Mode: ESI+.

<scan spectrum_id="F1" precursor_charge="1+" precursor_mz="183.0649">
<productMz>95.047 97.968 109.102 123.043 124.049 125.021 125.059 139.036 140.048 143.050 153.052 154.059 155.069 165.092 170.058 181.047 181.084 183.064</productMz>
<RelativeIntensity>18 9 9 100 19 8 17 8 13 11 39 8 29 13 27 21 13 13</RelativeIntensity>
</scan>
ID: Composition C9H11O4+; not identified further. (p = 0.99). It comes off at 150 s.
Peaks: m/z 183.064 C9H11O4+ (precursor); m/z 155.069 C8H11O3+ (CO lost); m/z 153.052 C8H9O3+ (CH2O lost); m/z 139.036 C7H7O3+ (C2H4O lost); m/z 125.059 C7H9O2+ (C2H2O2 lost); m/z 123.043 C7H7O2+ (C2H4O2 lost); m/z 95.047 C6H7O+ (C3H4O3 lost)
Candidates for C9H10O4 [M+H]+, with the chance of each: 0.25 Syringaldehyde, COc1cc(C=O)cc(OC)c1O; 0.75 something else

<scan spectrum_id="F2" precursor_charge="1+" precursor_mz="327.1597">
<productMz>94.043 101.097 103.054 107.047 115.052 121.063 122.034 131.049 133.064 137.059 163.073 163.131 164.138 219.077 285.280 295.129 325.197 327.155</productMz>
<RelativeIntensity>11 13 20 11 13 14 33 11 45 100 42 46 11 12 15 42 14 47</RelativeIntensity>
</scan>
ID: Composition C20H23O4+; not identified further. (p = 1.00). It comes off at 174 s.
Peaks: m/z 327.155 C20H23O4+ (precursor); m/z 295.129 C19H19O3+ (CH4O lost); m/z 163.073 C10H11O2+ (C10H12O2 lost); m/z 137.059 C8H9O2+ (C12H14O2 lost); m/z 133.064 C9H9O+ (C11H14O3 lost); m/z 131.049 C9H7O+ (C11H16O3 lost); m/z 121.063 C8H9O+; m/z 115.052 C9H7+; m/z 107.047 C7H7O+; m/z 103.054 C8H7+
Candidates for C20H26O6 [M+H-2H2O]+, with the chance of each: 0.30 Secoisolariciresinol, COc1cc(CC(CO)C(CO)Cc2ccc(O)c(OC)c2)ccc1O; 0.70 something else

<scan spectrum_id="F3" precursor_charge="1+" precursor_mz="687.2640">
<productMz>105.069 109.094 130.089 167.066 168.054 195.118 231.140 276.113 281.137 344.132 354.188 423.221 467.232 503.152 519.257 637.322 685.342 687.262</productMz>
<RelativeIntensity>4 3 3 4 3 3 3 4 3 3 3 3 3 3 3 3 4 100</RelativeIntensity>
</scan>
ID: Composition C30H48KO15+; not identified further. Likely class: Carboxylic acids and derivatives. Another ion of the same compound would help confirm this. (p = 0.91). It comes off at 288 s.
Peaks: m/z 687.262 C30H48KO15+ (precursor); m/z 503.152 C20H32KO12+ (C10H16O3 lost); m/z 423.221 C19H35O10+; m/z 281.137 C15H21O5+; m/z 195.118 C15H15+; m/z 105.069 C8H9+

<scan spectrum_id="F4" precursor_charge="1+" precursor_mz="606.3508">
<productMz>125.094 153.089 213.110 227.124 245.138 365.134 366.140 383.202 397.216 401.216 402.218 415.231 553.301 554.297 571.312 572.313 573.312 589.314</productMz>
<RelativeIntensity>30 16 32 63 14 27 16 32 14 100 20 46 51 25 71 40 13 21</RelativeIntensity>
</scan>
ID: Composition C29H52NO12+; not identified further. Likely class: Glycerolipids. (p = 0.98). It comes off at 301 s.
Peaks: m/z 589.314 C29H49O12+ (NH3 lost); m/z 571.312 C29H47O11+ (H2O + NH3 lost); m/z 554.297 C28H44NO10+ (CH8O2 lost); m/z 553.301 C29H45O10+ (2 H2O + NH3 lost); m/z 415.231 C21H35O8+ (C8H17NO4 lost); m/z 401.216 C20H33O8+; m/z 397.216 C21H33O7+; m/z 383.202 C20H31O7+; m/z 366.140 C14H24NO10+; m/z 245.138 C12H21O5+; m/z 227.124 C12H19O4+; m/z 213.110 C11H17O4+; m/z 153.089 C9H13O2+; m/z 125.094 C8H13O+

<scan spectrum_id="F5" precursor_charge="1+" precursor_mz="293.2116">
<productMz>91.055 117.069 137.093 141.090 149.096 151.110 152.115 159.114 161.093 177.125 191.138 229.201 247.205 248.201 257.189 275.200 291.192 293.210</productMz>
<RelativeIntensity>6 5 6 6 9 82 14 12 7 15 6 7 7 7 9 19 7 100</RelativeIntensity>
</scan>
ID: Composition C18H29O3+; not identified further. (p = 0.94). It comes off at 337 s.
Peaks: m/z 293.210 C18H29O3+ (precursor); m/z 275.200 C18H27O2+ (H2O lost); m/z 257.189 C18H25O+ (2 H2O lost); m/z 247.205 C17H27O+ (CH2O2 lost); m/z 177.125 C12H17O+ (C6H12O2 lost); m/z 161.093 C11H13O+ (C7H16O2 lost); m/z 159.114 C12H15+ (C6H14O3 lost); m/z 151.110 C10H15O+ (C8H14O2 lost); m/z 149.096 C10H13O+ (C8H16O2 lost); m/z 141.090 C8H13O2+ (C10H16O lost); m/z 117.069 C9H9+ (C9H20O3 lost); m/z 91.055 C7H7+

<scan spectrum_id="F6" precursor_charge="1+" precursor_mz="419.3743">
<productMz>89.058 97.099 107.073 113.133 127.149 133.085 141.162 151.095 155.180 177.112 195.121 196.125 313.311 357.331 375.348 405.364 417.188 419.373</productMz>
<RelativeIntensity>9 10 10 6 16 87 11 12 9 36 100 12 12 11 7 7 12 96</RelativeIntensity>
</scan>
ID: Composition C24H51O5+; not identified further. Likely class: Organooxygen compounds. May be an in-source fragment. (p = 0.99). It comes off at 483 s.
Peaks: m/z 419.373 C24H51O5+ (precursor); m/z 375.348 C22H47O4+ (C2H4O lost); m/z 357.331 C22H45O3+ (C2H6O2 lost); m/z 313.311 C20H41O2+ (C4H10O3 lost); m/z 195.121 C8H19O5+; m/z 155.180 C11H23+; m/z 151.095 C6H15O4+; m/z 141.162 C10H21+; m/z 127.149 C9H19+; m/z 113.133 C8H17+; m/z 97.099 C7H13+

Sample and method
Species: Homo sapiens
MS platform: maXis
Run details: material: skin swab
Title: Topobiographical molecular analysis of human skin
